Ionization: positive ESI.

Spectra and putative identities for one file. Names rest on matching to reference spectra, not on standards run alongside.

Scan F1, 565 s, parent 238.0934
177.0645 <89>
178.0724 <437> = C7H8N5O+ (C2H4O2 lost)
192.0881 <182> = C8H10N5O+ (CH2O2 lost)
193.1333 <225>
194.0673 <266> = C7H8N5O2+ (C2H4O lost)
202.0724 <94> = C9H8N5O+ (2 H2O lost)
219.8601 <127>
220.0828 <1000> = C9H10N5O2+ (H2O lost)
220.1810 <139>
238.0936 <634> = precursor
Assignment: [M+H]+ of C9H11N5O3. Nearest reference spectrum Biopterin, CC(O)C(O)c1cnc2[nH]c(=N)nc(O)c2n1; the fit is partial, so an isomer is as likely.

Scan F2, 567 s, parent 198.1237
60.0815 <322> = C3H10N+ (C6H6N2O2 lost)
74.9316 <367>
95.0609 <1000> = C5H7N2+ (C4H9NO2 lost)
115.9577 <339>
133.9681 <159>
154.1339 <733> = C8H16N3+ (CO2 lost)
156.9841 <74>
198.1237 <167> = precursor
Assignment: Ion formula C9H16N3O2+; adduct and structure open. Estimated probability 0.98.
Chance of each structure for C9H15N3O2 [M+H]+: Hercynine, C[N+](C)(C)C(Cc1cnc[nH]1)C(=O)[O-] 36%; CC(CC(=O)O)NCCc1c[nH]cn1 3%; none of these 61%

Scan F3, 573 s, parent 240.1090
165.0645 <532> = C6H7N5O+•
166.0724 <251> = C6H8N5O+ (C3H6O2 lost)
168.0880 <543> = C6H10N5O+ (C3H4O2 lost)
179.0799 <199> = C7H9N5O+•
180.0878 <211> = C7H10N5O+ (C2H4O2 lost)
193.1334 <600>
194.1372 <161>
196.0829 <1000> = C7H10N5O2+ (C2H4O lost)
222.0985 <354> = C9H12N5O2+ (H2O lost)
240.1095 <261> = precursor
Assignment: Likely formula C9H13N5O3 ([M+H]+, ion C9H14N5O3+). Class: Pteridines and derivatives. Estimated probability 0.96.
Chance of each structure for C9H13N5O3 [M+H]+: Dihydrobiopterin, CC(O)C(O)C1=Nc2c([nH]c(N)nc2=O)NC1 22%; none of these 78%

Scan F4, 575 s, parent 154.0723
97.0513 <49>
109.0512 <54> = C4H5N4+ (CH3NO lost)
112.0508 <259> = C4H6N3O+ (CH2N2 lost)
125.0461 <11> = C4H5N4O+ (CH3N lost)
126.0776 <57>
136.0618 <28> = C5H6N5+ (H2O lost)
137.0458 <68> = C5H5N4O+ (NH3 lost)
154.0723 <1000> = precursor
Assignment: Likely formula C5H7N5O ([M+H]+, ion C5H8N5O+). Estimated probability 0.99.
Chance of each structure for C5H7N5O [M+H]+: 2-amino-4,7-dihydro-1H-purin-6-ol, NC1=NC2N=CNC2=C(O)N1 13%; none of these 87%

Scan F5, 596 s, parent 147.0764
74.0243 <147> = C2H4NO2+ (C3H7NO lost)
84.0450 <181> = C4H6NO+ (CH5NO2 lost)
100.0762 <46>
101.0714 <1000> = C4H9N2O+ (CH2O2 lost)
102.0554 <61> = C4H8NO2+ (CH3NO lost)
119.0493 <384>
123.9645 <474>
130.0498 <85> = C5H8NO3+ (NH3 lost)
147.0759 <152> = precursor
Assignment: Likely formula C5H10N2O3 ([M+H]+, ion C5H11N2O3+). Class: Carboxylic acids and derivatives. Estimated probability 0.96.
Chance of each structure for C5H10N2O3 [M+H]+: 2,4-diamino-3-methyl-4-oxobutanoic acid, CC(C(N)=O)C(N)C(=O)O 10%; Glutamine, NC(=O)CCC(N)C(=O)O 5%; CC(=O)NCC(N)C(=O)O 3%; none of these 82%

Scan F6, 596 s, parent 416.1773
119.0858 <50> = C9H11+
165.0645 <148> = C6H7N5O+•
166.0725 <99> = C6H8N5O+
168.0880 <168> = C6H10N5O+
179.0801 <40>
180.0880 <76> = C7H10N5O+
196.0828 <777> = C7H10N5O2+
222.0984 <314> = C9H12N5O2+ (C7H14O6 lost)
240.1089 <1000>
241.1129 <45>
Assignment: Likely formula C16H25N5O8 ([M+H]+, ion C16H26N5O8+). Estimated probability 0.95.

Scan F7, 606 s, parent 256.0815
96.0448 <137> = C5H6NO+ (C6H8O5 lost)
98.0605 <115> = C5H8NO+ (C6H6O5 lost)
124.0395 <1000> = C6H6NO2+ (C5H8O4 lost)
126.0551 <824> = C6H8NO2+ (C5H6O4 lost)
133.0494 <66> = C5H9O4+ (C6H5NO2 lost)
140.0682 <379>
168.0656 <231> = C8H10NO3+ (C3H4O3 lost)
196.0605 <82> = C9H10NO4+ (C2H4O2 lost)
214.0706 <166> = C9H12NO5+ (C2H2O lost)
222.0494 <104>
Assignment: Ion formula C11H14NO6+; adduct and structure open. Estimated probability 1.00.
Chance of each structure for C11H13NO6 [M+H]+: ribosylnicotinic acid, O=C([O-])c1ccc[n+](C2OC(CO)C(O)C2O)c1 30%; none of these 70%

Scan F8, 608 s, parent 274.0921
96.0449 <159> = C5H6NO+ (C6H10O6 lost)
124.0394 <180> = C6H6NO2+ (C5H10O5 lost)
126.0551 <1000> = C6H8NO2+ (C5H8O5 lost)
144.9930 <135>
168.0656 <410> = C8H10NO3+ (C3H6O4 lost)
196.0606 <112> = C9H10NO4+ (C2H6O3 lost)
214.0709 <328> = C9H12NO5+ (C2H4O2 lost)
226.0595 <188>
234.0772 <142>
252.0750 <542>
Assignment: Ion formula C11H16NO7+; adduct and structure open. Estimated probability 0.90.

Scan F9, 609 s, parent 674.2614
126.0551 <827> = C6H8NO2+
138.0551 <478> = C7H8NO2+
144.0654 <98> = C6H10NO3+
168.0656 <1000> = C8H10NO3+
186.0762 <106> = C8H12NO4+
204.0867 <334> = C8H14NO5+
214.0711 <262> = C9H12NO5+
256.0819 <689> = C11H14NO6+
274.0925 <445> = C11H16NO7+
292.1029 <141> = C11H18NO8+
Assignment: Ion formula C25H44N3O18+; adduct and structure open. Class: Organooxygen compounds. Estimated probability 1.00.

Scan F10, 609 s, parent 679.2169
296.0611 <388> = C9H14NO10+
314.0719 <315> = C9H16NO11+
356.0824 <322> = C11H18NO12+
413.1524 <243> = C16H26N2NaO9+
414.1357 <236>
432.1475 <250> = C16H27NNaO11+
473.1743 <365> = C18H30N2NaO11+
534.1791 <516> = C20H33NNaO14+ (C5H7NO4 lost)
617.2163 <273> = C24H38N2NaO15+ (CH2O3 lost)
635.2267 <1000> = C24H40N2NaO16+ (CO2 lost)
Assignment: Ion formula C25H40N2NaO18+; adduct and structure open. Class: Organooxygen compounds. This ion alone may not settle the call. Estimated probability 0.98.

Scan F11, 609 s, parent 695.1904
279.1592 <190> = C16H23O4+
312.0385 <628> = C15H8N2O6+•
330.0493 <708>
348.0590 <317> = C15H12N2O8+•
354.0497 <497> = C17H15KO6+•
372.0600 <1000>
390.0703 <655> = C17H19KO8+•
492.1032 <210>
534.1133 <621> = C23H27KO12+•
547.4547 <196>
Assignment: Ion formula C25H40KN2O18+; adduct and structure open. Class: Organooxygen compounds. This ion alone may not settle the call. Estimated probability 0.97.

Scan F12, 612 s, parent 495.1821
84.0450 <152> = C4H6NO+
96.0449 <91> = C5H6NO+
124.0395 <91> = C6H6NO2+
126.0551 <1000> = C6H8NO2+
138.0550 <432> = C7H8NO2+
168.0655 <705> = C8H10NO3+
186.0761 <142> = C8H12NO4+
204.0867 <126> = C8H14NO5+
214.0709 <259> = C9H12NO5+
256.0814 <198> = C11H14NO6+
Assignment: Ion formula C19H31N2O13+; adduct and structure open. Estimated probability 0.99.

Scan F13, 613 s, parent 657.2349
84.0450 <115> = C4H6NO+
126.0551 <1000> = C6H8NO2+
138.0550 <506> = C7H8NO2+
168.0655 <977> = C8H10NO3+
186.0761 <232> = C8H12NO4+
196.0605 <100> = C9H10NO4+
204.0867 <257> = C8H14NO5+
214.0709 <290> = C9H12NO5+
256.0814 <422> = C11H14NO6+
274.0919 <170> = C11H16NO7+
Assignment: Ion formula C25H41N2O18+; adduct and structure open. Estimated probability 1.00.

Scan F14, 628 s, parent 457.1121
81.0342 <190> = C5H5O+
98.9846 <180>
117.0548 <276> = C5H9O3+
212.0948 <200>
243.0878 <1000> = C12H11N4O2+
341.1240 <215>
359.1351 <819> = C17H19N4O5+ (H3PO4 lost)
396.0944 <168>
421.0916 <102> = C17H18N4O7P+ (2 H2O lost)
439.1016 <455> = C17H20N4O8P+ (H2O lost)
Assignment: [M+H]+ of C17H21N4O9P. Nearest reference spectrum flavin mononucleotide, Cc1cc2nc3c(=O)[nH]c(=O)nc-3n(CC(O)C(O)C(O)COP(=O)(O)O)c2cc1C; the fit is partial, so an isomer is as likely.

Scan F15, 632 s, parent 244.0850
57.0706 <96> = C4H9+ (C3H9NO6S lost)
62.0608 <105> = C2H8NO+ (C5H10O5S lost)
71.0862 <81> = C5H11+ (C2H7NO6S lost)
140.0376 <205> = C3H10NO3S+ (C4H8O3 lost)
152.0376 <1000> = C4H10NO3S+ (C3H8O3 lost)
178.0532 <155> = C6H12NO3S+ (CH6O3 lost)
180.1746 <93>
226.0741 <149> = C7H16NO5S+ (H2O lost)
226.1800 <278>
244.0850 <393> = precursor
Assignment: Likely formula C7H17NO6S ([M+H]+, ion C7H18NO6S+). Class: Organic sulfonic acids and derivatives. Estimated probability 0.95.
Chance of each structure for C7H17NO6S [M+H]+: N-[tris(hydroxymethyl)methyl]-3-aminopropanesulfonic acid, O=S(=O)(O)CCCNC(CO)(CO)CO 52%; O=S(=O)(O)CCCNC(O)C(CO)CO 4%; none of these 44%

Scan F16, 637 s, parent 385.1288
88.0222 <185> = C3H6NS+
134.0272 <1000> = C4H8NO2S+ (*SCCC(N)C(=O)O)
136.0619 <948> = C5H6N5+ protonated adenine
219.9974 <146>
Assignment: C14H20N6O5S, seen as [M+H]+; assigned to S-adenosylhomocysteine, Nc1ncnc2c1ncn2C1OC(CSCCC(N)C(=O)O)C(O)C1O. Class: 5'-deoxyribonucleosides. Estimated probability 0.91.
Chance of each structure for C14H20N6O5S [M+H]+: S-adenosylhomocysteine, Nc1ncnc2c1ncn2C1OC(CSCCC(N)C(=O)O)C(O)C1O 91%; none of these 9%

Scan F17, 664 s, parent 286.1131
59.0611 <101>
61.0292 <77> = C2H5O2+
69.0341 <90> = C4H5O+
85.0290 <1000> = C4H5O2+
97.0289 <317> = C5H5O2+ (C4H15NO7 lost)
109.0287 <87> = C6H5O2+ (C3H15NO7 lost)
127.0391 <374> = C6H7O3+ (C3H13NO6 lost)
145.0498 <445> = C6H9O4+ (C3H11NO5 lost)
219.9157 <362>
244.2632 <102>
Assignment: Likely formula C9H16O9 ([M+NH4]+, ion C9H20NO9+). Estimated probability 0.91.

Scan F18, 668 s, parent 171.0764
84.0450 <537> = C4H6NO+ (C3H5NO2 lost)
125.1075 <100>
130.0499 <1000> = C5H8NO3+ (C2H3N lost)
Assignment: Ion formula C7H11N2O3+; adduct and structure open. Estimated probability 1.00.

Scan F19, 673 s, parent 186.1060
60.0815 <149> = C3H10N+ (C5H6N2S lost)
126.0551 <26>
127.0326 <411> = C5H7N2S+ (C3H9N lost)
128.9536 <18>
170.1176 <36>
186.1060 <1000> = precursor
Assignment: Ion formula C8H16N3S+; adduct and structure open. Possibly formed in the source. Estimated probability 1.00.

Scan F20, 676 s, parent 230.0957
60.0815 <355> = C3H10N+ protonated trimethylamine
127.0326 <1000> = C5H7N2S+ (C4H9NO2 lost)
185.0981 <61>
186.1060 <483> = C8H16N3S+ (CO2 lost)
230.0957 <84> = precursor
Assignment: C9H16N3O2S, seen as [M]+. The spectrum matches Ergothioneine, C[N+](C)(C)C(Cc1c[nH]c(=S)[nH]1)C(=O)O (MSI level 2). Belongs to Organic acids and derivatives / Carboxylic acids and derivatives.

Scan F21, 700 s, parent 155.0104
98.9846 <1000> = H4O4P+ (C3H4O lost)
110.0716 <67>
155.0104 <65> = precursor
Assignment: Likely formula C3H7O5P ([M+H]+, ion C3H8O5P+). Class: Organic phosphoric acids and derivatives. Estimated probability 0.92.
Chance of each structure for C3H9O6P [M+H-H2O]+: Glycerol 3-phosphate, O=P(O)(O)OCC(O)CO 18%; none of these 82%

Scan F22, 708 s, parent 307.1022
69.0342 <101> = C4H5O+
81.0341 <74> = C5H5O+
85.0290 <276> = C4H5O2+
97.0288 <343> = C5H5O2+
99.0445 <96> = C5H7O2+
109.0288 <190> = C6H5O2+ (C6H14O7 lost)
127.0391 <1000> = C6H7O3+ (C6H12O6 lost)
145.0167 <82>
145.0495 <65> = C6H9O4+ (C6H10O5 lost)
303.0783 <195>
Assignment: Ion formula C12H19O9+; adduct and structure open. Estimated probability 1.00.

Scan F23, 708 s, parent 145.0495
60.0563 <203>
69.0342 <507> = C4H5O+ (C2H4O3 lost)
85.0290 <1000> = C4H5O2+ (C2H4O2 lost)
86.0606 <415>
87.0446 <701> = C4H7O2+ (C2H2O2 lost)
99.0444 <113> = C5H7O2+ (CH2O2 lost)
104.0709 <289>
121.9665 <906>
127.0391 <236> = C6H7O3+ (H2O lost)
128.0818 <251>
Assignment: Ion formula C6H9O4+; adduct and structure open. Estimated probability 1.00.

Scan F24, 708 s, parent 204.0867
85.0290 <502> = C4H5O2+ (C4H9NO3 lost)
96.0449 <1000> = C5H6NO+ (C3H8O4 lost)
97.0288 <613> = C5H5O2+ (C3H9NO3 lost)
114.0554 <937> = C5H8NO2+ (C3H6O3 lost)
126.0553 <202> = C6H8NO2+ (C2H6O3 lost)
138.0547 <195> = C7H8NO2+ (CH6O3 lost)
141.0511 <161>
164.0577 <141>
168.0655 <167> = C8H10NO3+ (2 H2O lost)
204.0864 <744> = precursor
Assignment: Ion formula C8H14NO5+; adduct and structure open. Estimated probability 1.00.

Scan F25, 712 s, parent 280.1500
70.0659 <227> = C4H8N+
113.0600 <48> = C6H9O2+ (C4H13N3O4 lost)
113.0713 <53> = C5H9N2O+ (C5H13NO5 lost)
122.0814 <104> = C4H12NO3+ (C6H10N2O3 lost)
193.1337 <46>
217.1186 <348> = C9H17N2O4+ (CH5NO2 lost)
220.1181 <40> = C9H18NO5+ (CH4N2O lost)
239.1390 <43>
245.1132 <198> = C10H17N2O5+ (H2O + NH3 lost)
263.1237 <1000> = C10H19N2O6+ (NH3 lost)
Assignment: Likely formula C10H21N3O6 ([M+H]+, ion C10H22N3O6+). Class: Carboxylic acids and derivatives. Estimated probability 0.72.
Chance of each structure for C10H21N3O6 [M+H]+: NC(=O)NCCCC(NCC(O)C(O)CO)C(=O)O 22%; none of these 78%

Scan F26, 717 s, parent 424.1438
188.0546 <47>
218.0648 <540> = C7H9N5NaO2+
245.0506 <140>
262.0910 <623> = C9H13N5NaO3+ (C6H10O5 lost)
424.1434 <1000> = precursor
Assignment: Likely formula C15H23N5O8 ([M+Na]+, ion C15H23N5NaO8+). Class: Pteridines and derivatives. This ion alone may not settle the call. Estimated probability 0.90.

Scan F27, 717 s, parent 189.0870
84.0450 <981> = C4H6NO+ (C3H7NO3 lost)
84.0814 <85> = C5H10N+ (C2H3NO4 lost)
102.0554 <632> = C4H8NO2+ (C3H5NO2 lost)
116.0709 <77> = C5H10NO2+ (C2H3NO2 lost)
129.1024 <128>
130.0500 <1000> = C5H8NO3+ (C2H5NO lost)
130.0863 <44> = C6H12NO2+ (CHNO2 lost)
148.0604 <820> = C5H10NO4+ (C2H3N lost)
Assignment: Ion formula C7H13N2O4+; adduct and structure open. Class: Carboxylic acids and derivatives. Estimated probability 1.00.

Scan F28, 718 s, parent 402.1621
165.0648 <132> = C6H7N5O+•
166.0721 <148>
168.0882 <109> = C6H10N5O+
196.0829 <727> = C7H10N5O2+
222.0984 <340> = C9H12N5O2+ (C6H12O6 lost)
240.1092 <1000> = C9H14N5O3+ (C6H10O5 lost)
303.0766 <40>
361.0345 <77>
Assignment: Likely formula C15H23N5O8 ([M+H]+, ion C15H24N5O8+). Class: Pteridines and derivatives. Estimated probability 0.96.
Chance of each structure for C15H23N5O8 [M+H]+: CC(OC1OC(CO)C(O)C(O)C1O)C(O)C1=Nc2c(nc(N)[nH]c2=O)NC1 (in silico) 17%; none of these 83%

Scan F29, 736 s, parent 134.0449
70.0658 <47>
74.0243 <981> = C2H4NO2+ (C2H4O2 lost)
88.0399 <1000> = C3H6NO2+ (CH2O2 lost)
115.0951 <74>
116.0346 <197> = C4H6NO3+ (H2O lost)
134.0451 <144> = precursor
Assignment: C4H7NO4, seen as [M+H]+; assigned to Aspartic acid, NC(CC(=O)O)C(=O)O. Class: Carboxylic acids and derivatives. Estimated probability 0.96.
Chance of each structure for C4H7NO4 [M+H]+: Aspartic acid, NC(CC(=O)O)C(=O)O 96%; none of these 4%

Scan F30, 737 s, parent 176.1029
70.0658 <312> = C4H8N+ (C2H6N2O3 lost)
113.0712 <461> = C5H9N2O+ (CH5NO2 lost)
114.0552 <78> = C5H8NO2+ (CH6N2O lost)
115.0869 <164> = C5H11N2O+ (CH3NO2 lost)
116.0709 <88> = C5H10NO2+ (*CCCC(N)C(=O)O)
159.0764 <1000> = C6H11N2O3+ (NH3 lost)
Assignment: Citrulline, C6H13N3O3, [M+H]+, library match (level 2). SMILES NC(=O)NCCCC(N)C(=O)O Isomers are not excluded. Belongs to Organic acids and derivatives > Carboxylic acids and derivatives.
